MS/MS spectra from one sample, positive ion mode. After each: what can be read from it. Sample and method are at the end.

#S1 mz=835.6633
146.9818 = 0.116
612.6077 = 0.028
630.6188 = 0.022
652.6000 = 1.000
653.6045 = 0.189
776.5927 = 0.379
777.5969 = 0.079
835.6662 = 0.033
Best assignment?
Lipid SM 42:2;O2 (C47H93N2O6P, [M+Na]+); chains and positions are not fixed. Confidence 0.93. Eluted at 23.2 min.
Peaks:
  835.6662: precursor
  776.5927: C44H84NNaO6P+ loss of C3H9N
  146.9818: C2H5NaO4P+

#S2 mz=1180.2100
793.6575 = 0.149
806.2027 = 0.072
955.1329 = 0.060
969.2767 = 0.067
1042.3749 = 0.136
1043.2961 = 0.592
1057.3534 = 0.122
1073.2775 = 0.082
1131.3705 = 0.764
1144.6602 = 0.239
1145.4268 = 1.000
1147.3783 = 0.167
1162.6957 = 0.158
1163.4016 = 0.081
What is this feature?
No annotation. Eluted at 22.9 min.

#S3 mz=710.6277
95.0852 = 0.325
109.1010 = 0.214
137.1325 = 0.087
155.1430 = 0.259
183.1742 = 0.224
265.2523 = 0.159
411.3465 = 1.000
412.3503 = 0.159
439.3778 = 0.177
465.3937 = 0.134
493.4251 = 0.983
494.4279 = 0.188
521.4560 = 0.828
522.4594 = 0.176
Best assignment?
Lipid: TG 40:1 (C43H80O6, [M+NH4]+). Eluted at 25.3 min.
Peaks:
  521.4560: C33H61O4+ loss of C10H23NO2
  493.4251: C31H57O4+
  465.3937: C29H53O4+
  439.3778: C27H51O4+
  411.3465: C25H47O4+
  265.2523: C18H33O+
  183.1742: C12H23O+
  155.1430: C10H19O+
  137.1325: C10H17+
  109.1010: C8H13+
  95.0852: C7H11+

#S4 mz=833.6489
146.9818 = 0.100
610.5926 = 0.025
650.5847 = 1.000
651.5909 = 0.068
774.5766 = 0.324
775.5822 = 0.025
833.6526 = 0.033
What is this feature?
Likely formula C47H91N2O6P ([M+Na]+, ion C47H91N2NaO6P+). Likely class: Sphingolipids. Confidence 1.00. Eluted at 22.4 min.
Peaks:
  833.6526: precursor
  774.5766: C44H82NNaO6P+ loss of C3H9N
  146.9818: C2H5NaO4P+

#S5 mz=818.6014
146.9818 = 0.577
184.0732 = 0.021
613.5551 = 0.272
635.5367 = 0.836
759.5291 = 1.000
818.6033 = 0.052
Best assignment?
Likely formula C46H86NO7P ([M+Na]+, ion C46H86NNaO7P+). Confidence 0.99. Eluted at 21.8 min.
Peaks:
  818.6033: precursor
  759.5291: C43H77NaO7P+ loss of C3H9N
  613.5551: C41H73O3+
  146.9818: C2H5NaO4P+

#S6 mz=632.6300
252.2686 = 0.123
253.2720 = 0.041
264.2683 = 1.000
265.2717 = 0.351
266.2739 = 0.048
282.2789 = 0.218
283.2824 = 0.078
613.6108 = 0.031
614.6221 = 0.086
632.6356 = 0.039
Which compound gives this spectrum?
ceramide; Cer 18:1;O2/24:0; C42H83NO3; [M+H-H2O]+. Eluted at 24.5 min.
Peaks:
  632.6356: precursor
  614.6221: C42H80NO+ loss of H2O
  282.2789: C18H36NO+
  264.2683: C18H34N+
  252.2686: C17H34N+

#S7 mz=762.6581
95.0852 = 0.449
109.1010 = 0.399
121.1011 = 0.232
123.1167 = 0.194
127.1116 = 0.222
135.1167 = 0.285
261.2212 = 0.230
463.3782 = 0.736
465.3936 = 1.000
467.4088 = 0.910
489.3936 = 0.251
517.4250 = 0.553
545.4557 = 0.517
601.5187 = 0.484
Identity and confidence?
triacylglycerol; TG 44:3; C47H84O6; [M+NH4]+. Eluted at 25.6 min.
Peaks:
  601.5187: C39H69O4+ loss of C8H19NO2
  545.4557: C35H61O4+
  517.4250: C33H57O4+
  489.3936: C31H53O4+
  467.4088: C29H55O4+
  465.3936: C29H53O4+
  463.3782: C29H51O4+
  261.2212: C18H29O+
  135.1167: C10H15+
  127.1116: C8H15O+
  123.1167: C9H15+
  121.1011: C9H13+
  109.1010: C8H13+
  95.0852: C7H11+

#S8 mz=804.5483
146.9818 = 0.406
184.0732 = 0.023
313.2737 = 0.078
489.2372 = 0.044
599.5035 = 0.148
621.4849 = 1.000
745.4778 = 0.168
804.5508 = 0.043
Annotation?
Likely formula C44H80NO8P ([M+Na]+, ion C44H80NNaO8P+). Confidence 0.95. Eluted at 18.9 min.
Peaks:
  804.5508: precursor
  745.4778: C41H71NaO8P+ loss of C3H9N
  599.5035: C39H67O4+
  489.2372: C25H39NaO6P+
  313.2737: C19H37O3+
  146.9818: C2H5NaO4P+

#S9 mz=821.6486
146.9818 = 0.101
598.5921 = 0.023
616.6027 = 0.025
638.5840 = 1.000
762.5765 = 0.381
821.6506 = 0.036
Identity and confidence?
Likely formula C46H91N2O6P ([M+Na]+, ion C46H91N2NaO6P+). Confidence 0.97. Eluted at 22.9 min.
Peaks:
  821.6506: precursor
  762.5765: C43H82NNaO6P+ loss of C3H9N
  146.9818: C2H5NaO4P+

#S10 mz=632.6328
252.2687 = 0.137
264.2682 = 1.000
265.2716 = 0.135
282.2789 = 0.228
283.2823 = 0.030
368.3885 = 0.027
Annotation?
[M+H-H2O]+ of Cer 18:1;O2/24:0, C42H83NO3 (rule-based lipid annotation). Eluted at 25.3 min.
Peaks:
  282.2789: C18H36NO+
  264.2682: C18H34N+
  252.2687: C17H34N+

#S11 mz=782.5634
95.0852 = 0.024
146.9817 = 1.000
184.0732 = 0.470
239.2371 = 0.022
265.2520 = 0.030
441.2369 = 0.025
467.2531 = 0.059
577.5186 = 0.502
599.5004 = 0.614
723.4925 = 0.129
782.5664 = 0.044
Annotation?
Lipid PC 34:1 (C42H82NO8P, [M+Na]+); chains and positions are not fixed. Confidence 0.97. Eluted at 20.6 min.
Peaks:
  782.5664: precursor
  723.4925: C39H73NaO8P+ loss of C3H9N
  577.5186: C37H69O4+
  467.2531: C23H41NaO6P+
  146.9817: C2H5NaO4P+

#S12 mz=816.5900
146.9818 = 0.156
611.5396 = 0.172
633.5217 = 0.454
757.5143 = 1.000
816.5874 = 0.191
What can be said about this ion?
Likely formula C46H84NO7P ([M+Na]+, ion C46H84NNaO7P+). Confidence 0.95. Eluted at 20.1 min.
Peaks:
  816.5874: precursor
  757.5143: C43H75NaO7P+ loss of C3H9N
  611.5396: C41H71O3+
  146.9818: C2H5NaO4P+

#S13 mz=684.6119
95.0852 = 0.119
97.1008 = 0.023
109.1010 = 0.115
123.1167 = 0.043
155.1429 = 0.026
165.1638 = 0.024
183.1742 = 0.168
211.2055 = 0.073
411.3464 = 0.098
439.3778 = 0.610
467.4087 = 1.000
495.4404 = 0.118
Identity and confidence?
[M+NH4]+ of TG 38:0, C41H78O6 (rule-based lipid annotation). Eluted at 25.2 min.
Peaks:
  495.4404: C31H59O4+ loss of C10H23NO2
  467.4087: C29H55O4+
  439.3778: C27H51O4+
  411.3464: C25H47O4+
  211.2055: C14H27O+
  183.1742: C12H23O+
  123.1167: C9H15+
  109.1010: C8H13+
  95.0852: C7H11+

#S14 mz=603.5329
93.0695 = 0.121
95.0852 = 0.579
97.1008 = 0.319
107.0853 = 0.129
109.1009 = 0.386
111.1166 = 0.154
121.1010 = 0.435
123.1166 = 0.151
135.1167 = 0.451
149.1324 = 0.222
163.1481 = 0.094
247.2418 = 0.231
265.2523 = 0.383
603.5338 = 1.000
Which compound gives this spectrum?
Composition C39H71O4+; not identified further. Confidence 1.00. Eluted at 23.4 min.
Peaks:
  603.5338: precursor
  265.2523: C18H33O+
  247.2418: C18H31+
  163.1481: C12H19+
  149.1324: C11H17+
  135.1167: C10H15+
  123.1166: C9H15+
  121.1010: C9H13+
  111.1166: C8H15+
  109.1009: C8H13+
  107.0853: C8H11+
  97.1008: C7H13+
  95.0852: C7H11+
  93.0695: C7H9+

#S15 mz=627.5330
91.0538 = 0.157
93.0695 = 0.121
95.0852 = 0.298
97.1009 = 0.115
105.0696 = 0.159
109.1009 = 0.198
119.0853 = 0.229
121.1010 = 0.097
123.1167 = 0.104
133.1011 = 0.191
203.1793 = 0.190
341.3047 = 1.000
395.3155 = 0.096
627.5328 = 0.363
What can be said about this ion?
Likely formula C41H72O5 ([M+H-H2O]+, ion C41H71O4+). Confidence 0.95. Eluted at 21.1 min.
Peaks:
  627.5328: precursor
  395.3155: C24H43O4+
  341.3047: C21H41O3+
  203.1793: C15H23+
  133.1011: C10H13+
  123.1167: C9H15+
  121.1010: C9H13+
  119.0853: C9H11+
  109.1009: C8H13+
  105.0696: C8H9+
  97.1009: C7H13+
  95.0852: C7H11+
  93.0695: C7H9+
  91.0538: C7H7+

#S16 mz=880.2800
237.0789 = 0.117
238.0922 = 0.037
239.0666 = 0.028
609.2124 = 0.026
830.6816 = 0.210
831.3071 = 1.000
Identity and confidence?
Unknown. Eluted at 21.7 min.

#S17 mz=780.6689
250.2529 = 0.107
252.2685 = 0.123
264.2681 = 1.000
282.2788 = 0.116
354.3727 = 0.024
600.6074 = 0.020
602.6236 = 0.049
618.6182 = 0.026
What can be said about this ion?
Likely formula C47H91NO8 ([M+H-H2O]+, ion C47H90NO7+). Confidence 0.99. Eluted at 24.1 min.
Peaks:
  602.6236: C41H80NO+ loss of C6H10O6
  282.2788: C18H36NO+
  264.2681: C18H34N+
  252.2685: C17H34N+
  250.2529: C17H32N+

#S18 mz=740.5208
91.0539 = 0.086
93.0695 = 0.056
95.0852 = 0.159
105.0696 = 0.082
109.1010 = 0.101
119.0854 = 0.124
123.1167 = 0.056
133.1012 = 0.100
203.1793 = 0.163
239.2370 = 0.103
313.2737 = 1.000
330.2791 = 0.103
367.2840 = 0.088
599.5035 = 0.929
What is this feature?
phosphatidylethanolamine; PE 36:4; C41H74NO8P; [M+H]+. Eluted at 19.3 min.
Peaks:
  599.5035: C39H67O4+ loss of C2H8NO4P
  367.2840: C22H39O4+
  330.2791: C22H36NO+
  313.2737: C19H37O3+
  239.2370: C16H31O+
  203.1793: C15H23+
  133.1012: C10H13+
  123.1167: C9H15+
  119.0854: C9H11+
  109.1010: C8H13+
  105.0696: C8H9+
  95.0852: C7H11+
  93.0695: C7H9+
  91.0539: C7H7+

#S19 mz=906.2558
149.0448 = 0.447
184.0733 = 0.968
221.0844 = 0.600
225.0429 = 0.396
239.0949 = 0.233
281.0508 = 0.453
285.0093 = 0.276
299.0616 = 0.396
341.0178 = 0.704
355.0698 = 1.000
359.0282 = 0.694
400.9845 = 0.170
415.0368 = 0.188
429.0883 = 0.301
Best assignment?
Unassigned. Eluted at 24.3 min.

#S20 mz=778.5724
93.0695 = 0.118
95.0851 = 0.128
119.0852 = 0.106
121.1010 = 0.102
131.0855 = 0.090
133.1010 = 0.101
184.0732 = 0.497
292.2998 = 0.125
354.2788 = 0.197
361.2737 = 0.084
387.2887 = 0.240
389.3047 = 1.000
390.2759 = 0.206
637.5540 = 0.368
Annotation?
Composition C45H81NO7P+; not identified further. Likely class: Glycerophospholipids. Confidence 1.00. Eluted at 21.9 min.
Peaks:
  637.5540: C43H73O3+ loss of C2H8NO4P
  390.2759: C20H41NO4P+
  389.3047: C25H41O3+
  387.2887: C25H39O3+
  361.2737: C23H37O3+
  354.2788: C24H36NO+
  292.2998: C20H38N+
  184.0732: C5H15NO4P+
  133.1010: C10H13+
  131.0855: C10H11+
  121.1010: C9H13+
  119.0852: C9H11+
  95.0851: C7H11+
  93.0695: C7H9+

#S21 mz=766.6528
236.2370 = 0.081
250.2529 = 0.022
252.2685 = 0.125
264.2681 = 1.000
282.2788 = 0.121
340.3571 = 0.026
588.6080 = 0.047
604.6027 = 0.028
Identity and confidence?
Likely formula C46H89NO8 ([M+H-H2O]+, ion C46H88NO7+). Likely class: Sphingolipids. Confidence 0.99. Eluted at 23.6 min.
Peaks:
  588.6080: C40H78NO+ loss of C6H10O6
  282.2788: C18H36NO+
  264.2681: C18H34N+
  252.2685: C17H34N+
  236.2370: C16H30N+

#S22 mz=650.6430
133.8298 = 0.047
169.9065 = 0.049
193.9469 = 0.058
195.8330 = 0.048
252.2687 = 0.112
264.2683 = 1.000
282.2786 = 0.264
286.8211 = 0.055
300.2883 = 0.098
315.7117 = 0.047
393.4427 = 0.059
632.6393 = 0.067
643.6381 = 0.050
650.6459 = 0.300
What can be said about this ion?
Head-group and chain ions give ceramide: Cer 18:1;O2/24:0, C42H83NO3, [M+H]+. Eluted at 25.3 min.
Peaks:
  650.6459: precursor
  300.2883: C18H38NO2+
  282.2786: C18H36NO+
  264.2683: C18H34N+
  252.2687: C17H34N+

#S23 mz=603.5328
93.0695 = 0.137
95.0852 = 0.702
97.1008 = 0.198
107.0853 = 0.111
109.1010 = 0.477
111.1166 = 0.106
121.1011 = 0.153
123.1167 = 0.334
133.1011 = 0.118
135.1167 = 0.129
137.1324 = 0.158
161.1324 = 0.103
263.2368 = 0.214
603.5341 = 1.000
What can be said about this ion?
Likely formula C39H72O5 ([M+H-H2O]+, ion C39H71O4+). Likely class: Glycerolipids. Confidence 0.92. Eluted at 21.3 min.
Peaks:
  603.5341: precursor
  263.2368: C18H31O+
  161.1324: C12H17+
  137.1324: C10H17+
  135.1167: C10H15+
  133.1011: C10H13+
  123.1167: C9H15+
  121.1011: C9H13+
  111.1166: C8H15+
  109.1010: C8H13+
  107.0853: C8H11+
  97.1008: C7H13+
  95.0852: C7H11+
  93.0695: C7H9+

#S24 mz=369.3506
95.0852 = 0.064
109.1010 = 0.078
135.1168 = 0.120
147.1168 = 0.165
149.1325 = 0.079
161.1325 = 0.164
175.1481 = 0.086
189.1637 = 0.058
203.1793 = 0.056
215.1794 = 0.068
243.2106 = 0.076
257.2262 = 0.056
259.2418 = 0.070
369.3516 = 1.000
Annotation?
Composition C27H45+; not identified further. Likely class: Steroids and steroid derivatives. Confidence 1.00. Eluted at 25.4 min.
Peaks:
  369.3516: precursor
  259.2418: C19H31+ loss of C8H14
  257.2262: C19H29+ loss of C8H16
  243.2106: C18H27+ loss of C9H18
  215.1794: C16H23+ loss of C11H22
  203.1793: C15H23+ loss of C12H22
  189.1637: C14H21+ loss of C13H24
  175.1481: C13H19+ loss of C14H26
  161.1325: C12H17+
  149.1325: C11H17+
  147.1168: C11H15+
  135.1168: C10H15+
  109.1010: C8H13+
  95.0852: C7H11+

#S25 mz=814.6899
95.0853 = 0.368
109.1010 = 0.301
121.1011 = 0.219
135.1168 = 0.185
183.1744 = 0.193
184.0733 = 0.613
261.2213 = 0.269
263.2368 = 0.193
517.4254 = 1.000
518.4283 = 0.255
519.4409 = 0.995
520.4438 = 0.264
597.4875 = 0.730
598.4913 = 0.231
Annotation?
[M+NH4]+ of TG 48:5, C51H88O6 (rule-based lipid annotation). Eluted at 25.7 min.
Peaks:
  597.4875: C39H65O4+
  519.4409: C33H59O4+
  517.4254: C33H57O4+
  263.2368: C18H31O+
  261.2213: C18H29O+
  183.1744: C12H23O+
  135.1168: C10H15+
  121.1011: C9H13+
  109.1010: C8H13+
  95.0853: C7H11+

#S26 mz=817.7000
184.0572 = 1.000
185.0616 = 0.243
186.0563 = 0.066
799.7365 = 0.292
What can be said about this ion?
No annotation. Eluted at 24.4 min.

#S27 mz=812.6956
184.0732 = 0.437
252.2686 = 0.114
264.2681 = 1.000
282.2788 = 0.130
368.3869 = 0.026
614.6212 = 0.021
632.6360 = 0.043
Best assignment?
Level 3: HexCer 18:1;O2/24:0 | C48H93NO8 | [M+H]+. Eluted at 24.5 min.
Peaks:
  282.2788: C18H36NO+
  264.2681: C18H34N+
  252.2686: C17H34N+

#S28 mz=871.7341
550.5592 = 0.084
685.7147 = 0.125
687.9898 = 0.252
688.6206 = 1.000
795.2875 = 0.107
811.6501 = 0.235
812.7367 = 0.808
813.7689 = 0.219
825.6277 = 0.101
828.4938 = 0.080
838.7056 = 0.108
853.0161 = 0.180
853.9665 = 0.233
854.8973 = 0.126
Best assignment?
No confident match or formula. Eluted at 23.2 min.

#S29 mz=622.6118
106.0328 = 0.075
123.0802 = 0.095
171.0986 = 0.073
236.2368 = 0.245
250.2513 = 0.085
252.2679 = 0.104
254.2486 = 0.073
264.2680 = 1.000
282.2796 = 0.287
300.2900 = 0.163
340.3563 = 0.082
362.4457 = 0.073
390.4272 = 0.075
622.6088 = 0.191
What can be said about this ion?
Cer 18:1;O2/22:0, C40H79NO3, [M+H]+; ceramide by its class-specific fragments. Eluted at 24.6 min.
Peaks:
  622.6088: precursor
  340.3563: C22H46NO+
  300.2900: C18H38NO2+
  282.2796: C18H36NO+
  264.2680: C18H34N+
  252.2679: C17H34N+
  236.2368: C16H30N+
  123.0802: C8H11O+

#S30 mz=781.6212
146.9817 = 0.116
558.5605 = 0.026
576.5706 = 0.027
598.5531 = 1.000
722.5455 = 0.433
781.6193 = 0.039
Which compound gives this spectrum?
Likely formula C43H87N2O6P ([M+Na]+, ion C43H87N2NaO6P+). Confidence 0.95. Eluted at 22.2 min.
Peaks:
  781.6193: precursor
  722.5455: C40H78NNaO6P+ loss of C3H9N
  146.9817: C2H5NaO4P+

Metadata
Acquired on: LTQ Velos ETD
Sample: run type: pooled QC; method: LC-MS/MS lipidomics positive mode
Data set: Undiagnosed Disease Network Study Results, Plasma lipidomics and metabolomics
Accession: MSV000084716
